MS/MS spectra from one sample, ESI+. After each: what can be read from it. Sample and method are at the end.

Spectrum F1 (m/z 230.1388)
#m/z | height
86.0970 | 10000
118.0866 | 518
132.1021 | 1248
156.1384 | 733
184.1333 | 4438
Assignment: C11H20NO4+; most likely C11H19NO4 as [M+H]+. No structure assigned. Class: Carboxylic acids and derivatives. (p = 0.98). Retention 313 s.
Fragment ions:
- 86.0970: C5H12N+ (C6H8O4 lost)
- 118.0866: C5H12NO2+ (C6H8O2 lost)
- 132.1021: C6H14NO2+ (C5H6O2 lost)
- 156.1384: C9H18NO+ (C2H2O3 lost)
- 184.1333: C10H18NO2+ (CH2O2 lost)

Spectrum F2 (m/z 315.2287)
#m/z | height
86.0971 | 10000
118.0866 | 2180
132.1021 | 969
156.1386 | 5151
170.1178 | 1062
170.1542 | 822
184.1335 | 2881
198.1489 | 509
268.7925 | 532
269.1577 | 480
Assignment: C16H31N2O4+; most likely C16H30N2O4 as [M+H]+. No structure assigned. Class: Carboxylic acids and derivatives. (p = 0.99). Retention 307 s.
Fragment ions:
- 86.0971: C5H12N+
- 118.0866: C5H12NO2+ (C11H19NO2 lost)
- 132.1021: C6H14NO2+ (C10H17NO2 lost)
- 156.1386: C9H18NO+ (C7H13NO3 lost)
- 170.1178: C9H16NO2+ (C7H15NO2 lost)
- 170.1542: C10H20NO+ (C6H11NO3 lost)
- 184.1335: C10H18NO2+ (C6H13NO2 lost)
- 198.1489: C11H20NO2+ (C5H11NO2 lost)

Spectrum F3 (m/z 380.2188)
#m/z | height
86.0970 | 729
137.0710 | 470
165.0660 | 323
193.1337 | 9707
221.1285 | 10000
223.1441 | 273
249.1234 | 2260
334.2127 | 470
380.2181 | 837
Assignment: Composition C19H30N3O5+; not identified further. Class: Carboxylic acids and derivatives. (p = 0.94). Retention 297 s.
Fragment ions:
- 86.0970: C5H12N+
- 137.0710: C7H9N2O+
- 193.1337: C11H17N2O+ (C8H13NO4 lost)
- 221.1285: C12H17N2O2+ (C7H13NO3 lost)
- 249.1234: C13H17N2O3+ (C6H13NO2 lost)
- 334.2127: C18H28N3O3+ (CH2O2 lost)
- 380.2181: C19H30N3O5+ (precursor)

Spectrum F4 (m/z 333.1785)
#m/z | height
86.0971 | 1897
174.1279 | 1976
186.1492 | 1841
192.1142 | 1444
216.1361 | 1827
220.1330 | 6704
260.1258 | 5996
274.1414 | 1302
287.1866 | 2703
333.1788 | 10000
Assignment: Composition C16H26N2NaO4+; not identified further. Another ion of the same compound would help confirm this. (p = 0.91). Retention 315 s.
Fragment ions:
- 86.0971: C5H12N+
- 174.1279: C12H16N+ (C4H10NNaO4 lost)
- 186.1492: C10H20NO2+ (C6H6NNaO2 lost)
- 192.1142: C12H16O2+•
- 216.1361: C12H19NNaO+ (C4H7NO3 lost)
- 220.1330: C13H18NO2+ (C3H8NNaO2 lost)
- 260.1258: C13H19NNaO3+ (C3H7NO lost)
- 274.1414: C14H21NNaO3+ (C2H5NO lost)
- 333.1788: C16H26N2NaO4+ (precursor)

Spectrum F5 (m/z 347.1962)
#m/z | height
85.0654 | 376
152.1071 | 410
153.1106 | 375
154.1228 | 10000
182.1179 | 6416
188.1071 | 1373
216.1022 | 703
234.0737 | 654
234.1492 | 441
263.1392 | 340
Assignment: C19H27N2O4+; most likely C19H26N2O4 as [M+H]+. No structure assigned. Class: Carboxylic acids and derivatives. (p = 0.98). Retention 302 s.
Fragment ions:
- 152.1071: C9H14NO+ (C10H13NO3 lost)
- 154.1228: C9H16NO+ (C10H11NO3 lost)
- 182.1179: C10H16NO2+ (C9H11NO2 lost)
- 188.1071: C12H14NO+ (C7H13NO3 lost)
- 216.1022: C13H14NO2+ (C6H13NO2 lost)
- 234.1492: C14H20NO2+ (C5H7NO2 lost)

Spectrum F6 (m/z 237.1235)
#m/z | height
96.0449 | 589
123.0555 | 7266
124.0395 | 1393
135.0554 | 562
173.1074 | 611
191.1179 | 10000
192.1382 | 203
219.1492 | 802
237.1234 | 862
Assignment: Composition C12H17N2O3+; not identified further. (p = 1.00). Retention 292 s.
Fragment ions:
- 96.0449: C5H6NO+ (C7H11NO2 lost)
- 123.0555: C6H7N2O+ (C6H10O2 lost)
- 124.0395: C6H6NO2+ (C6H11NO lost)
- 135.0554: C7H7N2O+ (C5H10O2 lost)
- 173.1074: C11H13N2+ (CH2O2 + H2O lost)
- 191.1179: C11H15N2O+ (CH2O2 lost)
- 237.1234: C12H17N2O3+ (precursor)

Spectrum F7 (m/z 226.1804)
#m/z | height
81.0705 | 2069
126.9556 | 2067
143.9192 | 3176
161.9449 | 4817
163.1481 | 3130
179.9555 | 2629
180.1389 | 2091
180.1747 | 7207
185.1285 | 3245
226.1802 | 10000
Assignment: Composition C13H24NO2+; not identified further. (p = 0.99). Retention 311 s.
Fragment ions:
- 81.0705: C6H9+ (C7H15NO2 lost)
- 163.1481: C12H19+ (CH5NO2 lost)
- 180.1389: C11H18NO+ (C2H6O lost)
- 180.1747: C12H22N+ (CH2O2 lost)
- 226.1802: C13H24NO2+ (precursor)

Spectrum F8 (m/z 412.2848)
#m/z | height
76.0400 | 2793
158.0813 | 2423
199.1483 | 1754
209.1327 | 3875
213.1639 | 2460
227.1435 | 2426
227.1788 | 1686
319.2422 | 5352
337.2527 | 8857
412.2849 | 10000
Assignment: Composition C26H38NO3+; not identified further. May be an in-source fragment. (p = 0.99). Retention 320 s.
Fragment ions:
- 76.0400: C2H6NO2+
- 158.0813: C7H12NO3+
- 199.1483: C15H19+
- 209.1327: C16H17+
- 213.1639: C16H21+ (C10H17NO3 lost)
- 227.1435: C16H19O+ (C10H19NO2 lost)
- 227.1788: C17H23+ (C9H15NO3 lost)
- 319.2422: C24H31+ (C2H7NO3 lost)
- 337.2527: C24H33O+ (C2H5NO2 lost)
- 412.2849: C26H38NO3+ (precursor)

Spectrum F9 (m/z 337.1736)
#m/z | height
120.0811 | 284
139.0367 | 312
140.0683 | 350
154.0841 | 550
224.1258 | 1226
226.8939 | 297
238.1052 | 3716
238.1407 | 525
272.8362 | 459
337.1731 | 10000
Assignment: C15H26N2NaO5+; most likely C15H26N2O5 as [M+Na]+. No structure assigned. Class: Carboxylic acids and derivatives. (p = 0.98). Retention 301 s.
Fragment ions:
- 120.0811: C8H10N+
- 139.0367: C5H8NaO3+ (C10H18N2O2 lost)
- 140.0683: C5H11NNaO2+ (C10H15NO3 lost)
- 154.0841: C6H13NNaO2+ (C9H13NO3 lost)
- 224.1258: C10H19NNaO3+ (C5H7NO2 lost)
- 238.1052: C10H17NNaO4+ (C5H9NO lost)
- 238.1407: C11H21NNaO3+ (C4H5NO2 lost)
- 337.1731: C15H26N2NaO5+ (precursor)

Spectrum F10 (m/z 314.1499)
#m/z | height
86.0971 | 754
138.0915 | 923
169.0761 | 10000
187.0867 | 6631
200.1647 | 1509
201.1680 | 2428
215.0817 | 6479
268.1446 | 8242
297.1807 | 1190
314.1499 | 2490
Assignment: C17H20N3O3+; most likely C17H19N3O3 as [M+H]+. No structure assigned. (p = 0.93). Retention 290 s.
Fragment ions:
- 86.0971: C5H12N+
- 138.0915: C8H12NO+ (C9H8N2O2 lost)
- 169.0761: C11H9N2+ (C6H11NO3 lost)
- 187.0867: C11H11N2O+ (C6H9NO2 lost)
- 215.0817: C12H11N2O2+ (C5H9NO lost)
- 268.1446: C16H18N3O+ (CH2O2 lost)
- 314.1499: C17H20N3O3+ (precursor)

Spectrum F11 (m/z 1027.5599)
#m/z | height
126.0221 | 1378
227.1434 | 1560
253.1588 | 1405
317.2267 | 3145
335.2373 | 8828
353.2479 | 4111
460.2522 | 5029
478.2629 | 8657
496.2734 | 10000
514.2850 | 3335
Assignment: Composition C52H87N2O14S2+; not identified further. Class: Steroids and steroid derivatives. (p = 0.97). Retention 327 s.
Fragment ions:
- 126.0221: C2H8NO3S+
- 227.1434: C16H19O+
- 460.2522: C26H38NO4S+
- 478.2629: C26H40NO5S+
- 496.2734: C26H42NO6S+

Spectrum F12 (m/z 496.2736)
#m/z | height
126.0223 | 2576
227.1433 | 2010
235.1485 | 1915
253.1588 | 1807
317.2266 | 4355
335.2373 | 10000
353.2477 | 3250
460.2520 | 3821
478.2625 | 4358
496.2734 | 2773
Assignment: Composition C26H42NO6S+; not identified further. Class: Steroids and steroid derivatives. (p = 1.00). Retention 327 s.
Fragment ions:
- 126.0223: C2H8NO3S+
- 227.1433: C16H19O+
- 235.1485: C18H19+
- 253.1588: C18H21O+
- 317.2266: C24H29+ (C2H13NO6S lost)
- 335.2373: C24H31O+ (C2H11NO5S lost)
- 353.2477: C24H33O2+ (C2H9NO4S lost)
- 460.2520: C26H38NO4S+ (2 H2O lost)
- 478.2625: C26H40NO5S+ (H2O lost)
- 496.2734: C26H42NO6S+ (precursor)

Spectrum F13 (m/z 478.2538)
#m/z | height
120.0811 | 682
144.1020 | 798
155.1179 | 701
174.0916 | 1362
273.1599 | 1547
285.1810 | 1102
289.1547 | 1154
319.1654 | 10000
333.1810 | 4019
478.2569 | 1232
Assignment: C24H36N3O7+; most likely C24H35N3O7 as [M+H]+. No structure assigned. Class: Carboxylic acids and derivatives. (p = 0.93). Retention 324 s.
Fragment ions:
- 120.0811: C8H10N+
- 144.1020: C7H14NO2+
- 155.1179: C8H15N2O+
- 174.0916: C11H12NO+
- 273.1599: C16H21N2O2+
- 285.1810: C14H25N2O4+ (C10H11NO3 lost)
- 289.1547: C16H21N2O3+ (C8H15NO4 lost)
- 319.1654: C17H23N2O4+ (C7H13NO3 lost)
- 333.1810: C18H25N2O4+ (C6H11NO3 lost)
- 478.2569: C24H36N3O7+ (precursor)

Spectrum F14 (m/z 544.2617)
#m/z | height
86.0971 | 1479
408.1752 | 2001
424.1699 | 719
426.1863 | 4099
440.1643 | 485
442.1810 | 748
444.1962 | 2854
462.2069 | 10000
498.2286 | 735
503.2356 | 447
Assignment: No confident match or formula. Retention 310 s.

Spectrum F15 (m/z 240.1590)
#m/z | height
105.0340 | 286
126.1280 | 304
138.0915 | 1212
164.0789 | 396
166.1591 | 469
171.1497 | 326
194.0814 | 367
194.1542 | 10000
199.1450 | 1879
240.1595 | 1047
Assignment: C13H22NO3+; most likely C13H21NO3 as [M+H]+. No structure assigned. Class: Carboxylic acids and derivatives. (p = 0.92). Retention 310 s.
Fragment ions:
- 138.0915: C8H12NO+ (C5H10O2 lost)
- 166.1591: C11H20N+ (C2H2O3 lost)
- 194.1542: C12H20NO+ (CH2O2 lost)
- 240.1595: C13H22NO3+ (precursor)

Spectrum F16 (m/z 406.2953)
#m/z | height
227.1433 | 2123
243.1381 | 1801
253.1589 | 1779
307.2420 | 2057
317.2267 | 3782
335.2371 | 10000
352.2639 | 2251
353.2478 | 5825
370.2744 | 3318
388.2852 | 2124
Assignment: C24H40NO4+; most likely C24H39NO4 as [M+H]+. No structure assigned. Class: Steroids and steroid derivatives. (p = 0.87). Retention 299 s.
Candidates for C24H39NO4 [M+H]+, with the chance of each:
- CC(CCC(N)=O)C1CCC2C3C(=O)CC4CC(O)CCC4(C)C3CC(O)C12C (in silico): 0.15
- other: 0.85
Fragment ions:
- 307.2420: C23H31+ (CH9NO4 lost)
- 317.2267: C24H29+ (H11NO4 lost)
- 335.2371: C24H31O+ (H9NO3 lost)
- 352.2639: C24H34NO+ (3 H2O lost)
- 353.2478: C24H33O2+ (2 H2O + NH3 lost)
- 370.2744: C24H36NO2+ (2 H2O lost)
- 388.2852: C24H38NO3+ (H2O lost)

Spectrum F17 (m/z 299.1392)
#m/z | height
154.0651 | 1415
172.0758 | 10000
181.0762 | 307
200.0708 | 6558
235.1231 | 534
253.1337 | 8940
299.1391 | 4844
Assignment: C17H19N2O3+; most likely C17H18N2O3 as [M+H]+. No structure assigned. Class: Carboxylic acids and derivatives. (p = 1.00). Retention 301 s.
Candidates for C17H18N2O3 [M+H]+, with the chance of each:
- CC(C)C(NC(=O)c1cccc(-c2ccccc2)n1)C(=O)O (in silico): 0.13
- other: 0.87
Fragment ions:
- 154.0651: C11H8N+ (C6H11NO3 lost)
- 172.0758: C11H10NO+ (C6H9NO2 lost)
- 200.0708: C12H10NO2+ (C5H9NO lost)
- 235.1231: C16H15N2+ (CH2O2 + H2O lost)
- 253.1337: C16H17N2O+ (CH2O2 lost)
- 299.1391: C17H19N2O3+ (precursor)

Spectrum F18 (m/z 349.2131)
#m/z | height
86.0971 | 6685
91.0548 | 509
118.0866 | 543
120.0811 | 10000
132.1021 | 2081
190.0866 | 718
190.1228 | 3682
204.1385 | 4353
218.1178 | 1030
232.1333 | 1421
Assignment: C19H29N2O4+; most likely C19H28N2O4 as [M+H]+. No structure assigned. Class: Carboxylic acids and derivatives. (p = 1.00). Retention 319 s.
Fragment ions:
- 86.0971: C5H12N+
- 91.0548: C7H7+
- 118.0866: C5H12NO2+
- 120.0811: C8H10N+
- 132.1021: C6H14NO2+
- 190.0866: C11H12NO2+ (C8H17NO2 lost)
- 190.1228: C12H16NO+ (C7H13NO3 lost)
- 204.1385: C13H18NO+ (C6H11NO3 lost)
- 218.1178: C13H16NO2+ (C6H13NO2 lost)
- 232.1333: C14H18NO2+ (C5H11NO2 lost)

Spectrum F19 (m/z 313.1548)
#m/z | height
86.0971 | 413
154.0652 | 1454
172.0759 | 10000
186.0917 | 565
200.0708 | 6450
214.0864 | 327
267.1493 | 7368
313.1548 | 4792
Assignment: C18H21N2O3+; most likely C18H20N2O3 as [M+H]+. No structure assigned. Class: Carboxylic acids and derivatives. (p = 1.00). Retention 327 s.
Fragment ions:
- 86.0971: C5H12N+
- 154.0652: C11H8N+ (C7H13NO3 lost)
- 172.0759: C11H10NO+ (C7H11NO2 lost)
- 186.0917: C12H12NO+ (C6H9NO2 lost)
- 200.0708: C12H10NO2+ (C6H11NO lost)
- 267.1493: C17H19N2O+ (CH2O2 lost)
- 313.1548: C18H21N2O3+ (precursor)

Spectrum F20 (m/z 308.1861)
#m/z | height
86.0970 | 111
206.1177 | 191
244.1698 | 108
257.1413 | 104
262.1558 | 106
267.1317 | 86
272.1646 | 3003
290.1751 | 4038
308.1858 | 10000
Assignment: C17H26NO4+; most likely C17H25NO4 as [M+H]+. No structure assigned. (p = 0.91). Retention 301 s.
Fragment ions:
- 206.1177: C12H16NO2+ (C5H10O2 lost)
- 272.1646: C17H22NO2+ (2 H2O lost)
- 290.1751: C17H24NO3+ (H2O lost)
- 308.1858: C17H26NO4+ (precursor)

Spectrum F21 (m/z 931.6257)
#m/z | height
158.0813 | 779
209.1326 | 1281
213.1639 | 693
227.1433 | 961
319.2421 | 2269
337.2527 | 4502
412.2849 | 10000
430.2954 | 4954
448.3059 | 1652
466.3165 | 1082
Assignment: Composition C52H87N2O12+; not identified further. Class: Steroids and steroid derivatives. (p = 1.00). Retention 320 s.
Candidates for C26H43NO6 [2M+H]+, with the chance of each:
- glycocholic acid, CC(CCC(=O)NCC(=O)O)C1CCC2C3C(O)CC4CC(O)CCC4(C)C3CC(O)C12C: 0.30
- CC(CCC(=O)NCC(=O)O)C1CCC2C3(O)CCC4CC(O)CCC4(C)C3CC(O)C12C: 0.08
- glycohyocholic acid, CC(CCC(=O)NCC(=O)O)C1CCC2C3C(O)C(O)C4CC(O)CCC4(C)C3CCC12C: 0.05
- other: 0.57
Fragment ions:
- 158.0813: C7H12NO3+
- 209.1326: C16H17+
- 213.1639: C16H21+
- 227.1433: C16H19O+
- 319.2421: C24H31+
- 337.2527: C24H33O+
- 412.2849: C26H38NO3+
- 430.2954: C26H40NO4+
- 448.3059: C26H42NO5+
- 466.3165: C26H44NO6+

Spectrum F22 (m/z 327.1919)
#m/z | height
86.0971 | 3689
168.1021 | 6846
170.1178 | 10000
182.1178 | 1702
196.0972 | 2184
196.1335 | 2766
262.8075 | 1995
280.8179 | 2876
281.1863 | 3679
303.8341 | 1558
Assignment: C16H27N2O5+; most likely C16H26N2O5 as [M+H]+. No structure assigned. Class: Carboxylic acids and derivatives. (p = 0.90). Retention 297 s.
Fragment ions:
- 86.0971: C5H12N+
- 168.1021: C9H14NO2+ (C7H13NO3 lost)
- 170.1178: C9H16NO2+ (C7H11NO3 lost)
- 182.1178: C10H16NO2+ (C6H11NO3 lost)
- 196.0972: C10H14NO3+ (C6H13NO2 lost)
- 196.1335: C11H18NO2+ (C5H9NO3 lost)
- 281.1863: C15H25N2O3+ (CH2O2 lost)

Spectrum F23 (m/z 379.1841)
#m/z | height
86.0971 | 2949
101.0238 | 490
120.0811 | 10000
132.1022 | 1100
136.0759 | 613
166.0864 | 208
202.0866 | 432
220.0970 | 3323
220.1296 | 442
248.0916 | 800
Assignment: Composition C17H28N2NaO6+; not identified further. Another ion of the same compound would help confirm this. (p = 0.92). Retention 288 s.
Fragment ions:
- 86.0971: C5H12N+
- 101.0238: C4H5O3+
- 120.0811: C8H10N+
- 132.1022: C6H14NO2+
- 136.0759: C8H10NO+
- 202.0866: C12H12NO2+ (C5H16NNaO4 lost)
- 220.0970: C12H14NO3+ (C5H14NNaO3 lost)

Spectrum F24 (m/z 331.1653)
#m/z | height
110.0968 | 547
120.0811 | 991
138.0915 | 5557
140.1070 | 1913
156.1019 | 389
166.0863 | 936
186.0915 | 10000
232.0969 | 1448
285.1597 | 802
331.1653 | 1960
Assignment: Composition C18H23N2O4+; not identified further. Class: Carboxylic acids and derivatives. (p = 1.00). Retention 298 s.
Fragment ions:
- 110.0968: C7H12N+
- 120.0811: C8H10N+
- 138.0915: C8H12NO+ (C10H11NO3 lost)
- 140.1070: C8H14NO+ (C10H9NO3 lost)
- 166.0863: C9H12NO2+ (C9H11NO2 lost)
- 186.0915: C12H12NO+ (C6H11NO3 lost)
- 232.0969: C13H14NO3+ (C5H9NO lost)
- 285.1597: C17H21N2O2+ (CH2O2 lost)
- 331.1653: C18H23N2O4+ (precursor)

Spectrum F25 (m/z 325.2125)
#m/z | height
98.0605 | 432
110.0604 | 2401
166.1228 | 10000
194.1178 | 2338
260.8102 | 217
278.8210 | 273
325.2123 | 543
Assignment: Composition C17H29N2O4+; not identified further. Class: Carboxylic acids and derivatives. (p = 0.99). Retention 316 s.
Fragment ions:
- 98.0605: C5H8NO+
- 110.0604: C6H8NO+
- 166.1228: C10H16NO+ (C7H13NO3 lost)
- 194.1178: C11H16NO2+ (C6H13NO2 lost)
- 325.2123: C17H29N2O4+ (precursor)

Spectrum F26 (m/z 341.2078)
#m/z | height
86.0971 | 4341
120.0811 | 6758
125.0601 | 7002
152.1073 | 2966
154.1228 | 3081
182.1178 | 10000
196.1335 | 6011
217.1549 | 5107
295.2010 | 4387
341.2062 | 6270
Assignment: C17H29N2O5+; most likely C17H28N2O5 as [M+H]+. No structure assigned. (p = 0.84). Retention 284 s.
Fragment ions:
- 86.0971: C5H12N+
- 120.0811: C8H10N+
- 125.0601: C7H9O2+
- 152.1073: C9H14NO+ (C8H15NO4 lost)
- 154.1228: C9H16NO+ (C8H13NO4 lost)
- 182.1178: C10H16NO2+ (C7H13NO3 lost)
- 196.1335: C11H18NO2+ (C6H11NO3 lost)
- 217.1549: C10H21N2O3+ (C7H8O2 lost)
- 295.2010: C16H27N2O3+ (CH2O2 lost)
- 341.2062: C17H29N2O5+ (precursor)

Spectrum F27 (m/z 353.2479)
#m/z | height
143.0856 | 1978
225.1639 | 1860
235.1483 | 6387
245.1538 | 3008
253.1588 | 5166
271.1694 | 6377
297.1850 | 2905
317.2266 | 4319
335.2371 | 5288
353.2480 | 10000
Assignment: Composition C24H33O2+; not identified further. Class: Steroids and steroid derivatives. (p = 0.99). Retention 330 s.
Fragment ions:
- 143.0856: C11H11+
- 225.1639: C17H21+ (C7H12O2 lost)
- 235.1483: C18H19+ (C6H14O2 lost)
- 245.1538: C16H21O2+ (C8H12 lost)
- 253.1588: C18H21O+ (C6H12O lost)
- 271.1694: C18H23O2+ (C6H10 lost)
- 297.1850: C20H25O2+ (C4H8 lost)
- 317.2266: C24H29+ (2 H2O lost)
- 335.2371: C24H31O+ (H2O lost)
- 353.2480: C24H33O2+ (precursor)

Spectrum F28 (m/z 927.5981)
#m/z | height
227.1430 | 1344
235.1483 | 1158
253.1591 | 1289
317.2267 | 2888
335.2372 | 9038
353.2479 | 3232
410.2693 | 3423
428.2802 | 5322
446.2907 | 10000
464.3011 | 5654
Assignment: Composition C52H83N2O12+; not identified further. Class: Steroids and steroid derivatives. (p = 0.97). Retention 300 s.
Fragment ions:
- 227.1430: C16H19O+
- 235.1483: C18H19+
- 253.1591: C18H21O+
- 317.2267: C24H29+
- 335.2372: C24H31O+
- 353.2479: C24H33O2+
- 410.2693: C26H36NO3+
- 428.2802: C26H38NO4+
- 446.2907: C26H40NO5+
- 464.3011: C26H42NO6+

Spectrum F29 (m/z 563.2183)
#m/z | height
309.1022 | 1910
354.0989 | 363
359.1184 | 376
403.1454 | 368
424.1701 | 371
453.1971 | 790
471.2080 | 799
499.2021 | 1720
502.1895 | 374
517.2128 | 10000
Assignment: Formula C32H32F2N2O3S ([M+H]+), rings plus double bonds: 17. No structure assigned. Retention 299 s.
Fragment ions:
- 309.1022: C21H13N2O+
- 471.2080: C29H28FN2O3+ (C3H5FS lost)
- 499.2021: C31H29F2N2S+ (CH2O2 + H2O lost)
- 517.2128: C31H31F2N2OS+ (CH2O2 lost)

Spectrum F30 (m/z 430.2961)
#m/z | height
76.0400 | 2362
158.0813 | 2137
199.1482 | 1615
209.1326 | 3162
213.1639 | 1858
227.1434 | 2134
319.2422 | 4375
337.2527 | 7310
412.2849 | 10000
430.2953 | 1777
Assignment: Composition C26H40NO4+; not identified further. Class: Steroids and steroid derivatives. (p = 1.00). Retention 320 s.
Fragment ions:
- 76.0400: C2H6NO2+
- 158.0813: C7H12NO3+
- 199.1482: C15H19+
- 209.1326: C16H17+
- 213.1639: C16H21+
- 227.1434: C16H19O+
- 319.2422: C24H31+ (C2H9NO4 lost)
- 337.2527: C24H33O+ (C2H7NO3 lost)
- 412.2849: C26H38NO3+ (H2O lost)
- 430.2953: C26H40NO4+ (precursor)

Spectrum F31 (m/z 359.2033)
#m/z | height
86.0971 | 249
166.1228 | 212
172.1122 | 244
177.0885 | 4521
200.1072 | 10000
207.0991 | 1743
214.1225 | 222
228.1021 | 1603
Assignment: Unknown. Retention 317 s.

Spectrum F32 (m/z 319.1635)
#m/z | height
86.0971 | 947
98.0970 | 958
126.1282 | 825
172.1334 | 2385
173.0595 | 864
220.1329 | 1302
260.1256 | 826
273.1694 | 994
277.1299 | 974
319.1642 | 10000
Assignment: Composition C15H24N2NaO4+; not identified further. Another ion of the same compound would help confirm this. (p = 0.95). Retention 290 s.
Fragment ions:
- 86.0971: C5H12N+
- 98.0970: C6H12N+
- 126.1282: C8H16N+ (C7H8NNaO4 lost)
- 172.1334: C9H18NO2+ (C6H6NNaO2 lost)
- 173.0595: C11H9O2+ (C4H15N2NaO2 lost)
- 220.1329: C13H18NO2+ (C2H6NNaO2 lost)
- 260.1256: C13H19NNaO3+ (C2H5NO lost)
- 277.1299: C13H20NNaO4+•
- 319.1642: C15H24N2NaO4+ (precursor)

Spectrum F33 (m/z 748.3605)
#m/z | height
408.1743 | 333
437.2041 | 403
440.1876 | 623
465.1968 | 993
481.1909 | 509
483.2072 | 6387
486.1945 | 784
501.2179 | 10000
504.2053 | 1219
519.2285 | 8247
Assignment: Unknown. Retention 321 s.

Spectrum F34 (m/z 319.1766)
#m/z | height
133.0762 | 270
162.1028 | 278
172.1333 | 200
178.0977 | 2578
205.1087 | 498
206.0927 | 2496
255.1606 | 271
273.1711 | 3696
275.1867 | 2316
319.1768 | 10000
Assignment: C16H23N4O3+; most likely C16H22N4O3 as [M+H]+. No structure assigned. Class: Carboxylic acids and derivatives. (p = 0.95). Retention 295 s.
Fragment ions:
- 133.0762: C8H9N2+ (C8H14N2O3 lost)
- 162.1028: C9H12N3+ (C7H11NO3 lost)
- 172.1333: C9H18NO2+ (C7H5N3O lost)
- 178.0977: C9H12N3O+ (C7H11NO2 lost)
- 205.1087: C10H13N4O+ (C6H10O2 lost)
- 206.0927: C10H12N3O2+ (C6H11NO lost)
- 255.1606: C15H19N4+ (CH2O2 + H2O lost)
- 273.1711: C15H21N4O+ (CH2O2 lost)
- 275.1867: C15H23N4O+ (CO2 lost)
- 319.1768: C16H23N4O3+ (precursor)

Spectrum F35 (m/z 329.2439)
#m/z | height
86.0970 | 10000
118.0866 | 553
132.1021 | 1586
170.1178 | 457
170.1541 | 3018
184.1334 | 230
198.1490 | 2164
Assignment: C17H33N2O4+; most likely C17H32N2O4 as [M+H]+. No structure assigned. (p = 1.00). Retention 328 s.
Fragment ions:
- 86.0970: C5H12N+
- 118.0866: C5H12NO2+
- 132.1021: C6H14NO2+ (C11H19NO2 lost)
- 170.1178: C9H16NO2+ (C8H17NO2 lost)
- 170.1541: C10H20NO+ (C7H13NO3 lost)
- 198.1490: C11H20NO2+ (C6H13NO2 lost)

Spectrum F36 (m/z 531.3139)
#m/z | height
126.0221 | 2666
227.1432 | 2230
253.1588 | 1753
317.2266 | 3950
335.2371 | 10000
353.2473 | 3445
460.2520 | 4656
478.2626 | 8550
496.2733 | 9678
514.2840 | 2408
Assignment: C26H47N2O7S+; most likely C26H43NO7S as [M+NH4]+. No structure assigned. (p = 0.97). Retention 329 s.
Candidates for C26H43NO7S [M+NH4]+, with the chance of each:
- 7-oxo-taurodeoxycholate, CC(CCC(=O)NCCS(=O)(=O)O)C1CCC2C3C(=O)CC4CC(O)CCC4(C)C3CC(O)C12C: 0.44
- other: 0.56
Fragment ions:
- 126.0221: C2H8NO3S+
- 227.1432: C16H19O+
- 460.2520: C26H38NO4S+ (H9NO3 lost)
- 478.2626: C26H40NO5S+ (2 H2O + NH3 lost)
- 496.2733: C26H42NO6S+ (H2O + NH3 lost)
- 514.2840: C26H44NO7S+ (NH3 lost)

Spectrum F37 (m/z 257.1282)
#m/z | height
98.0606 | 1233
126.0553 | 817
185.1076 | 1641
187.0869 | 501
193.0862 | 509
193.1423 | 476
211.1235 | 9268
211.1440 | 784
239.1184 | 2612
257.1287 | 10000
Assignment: Composition C15H17N2O2+; not identified further. (p = 1.00). Retention 317 s.
Fragment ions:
- 98.0606: C5H8NO+ (C10H9NO lost)
- 126.0553: C6H8NO2+ (C9H9N lost)
- 185.1076: C12H13N2+ (C3H4O2 lost)
- 187.0869: C11H11N2O+ (C4H6O lost)
- 211.1235: C14H15N2+ (CH2O2 lost)
- 239.1184: C15H15N2O+ (H2O lost)
- 257.1287: C15H17N2O2+ (precursor)

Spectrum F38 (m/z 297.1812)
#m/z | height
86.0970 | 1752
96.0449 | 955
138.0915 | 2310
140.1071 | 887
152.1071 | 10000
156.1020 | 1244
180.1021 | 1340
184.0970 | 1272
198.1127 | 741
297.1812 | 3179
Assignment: Composition C15H25N2O4+; not identified further. (p = 0.99). Retention 295 s.
Fragment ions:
- 86.0970: C5H12N+
- 96.0449: C5H6NO+
- 138.0915: C8H12NO+ (C7H13NO3 lost)
- 140.1071: C8H14NO+ (C7H11NO3 lost)
- 152.1071: C9H14NO+ (C6H11NO3 lost)
- 156.1020: C8H14NO2+ (C7H11NO2 lost)
- 180.1021: C10H14NO2+ (C5H11NO2 lost)
- 184.0970: C9H14NO3+ (C6H11NO lost)
- 198.1127: C10H16NO3+ (C5H9NO lost)
- 297.1812: C15H25N2O4+ (precursor)

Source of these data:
Acquired on: Q Exactive
Medium: iron-supplemented medium
Extract: PPL SPE, acidified to pH 2
Method: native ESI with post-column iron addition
Run type: medium control
Data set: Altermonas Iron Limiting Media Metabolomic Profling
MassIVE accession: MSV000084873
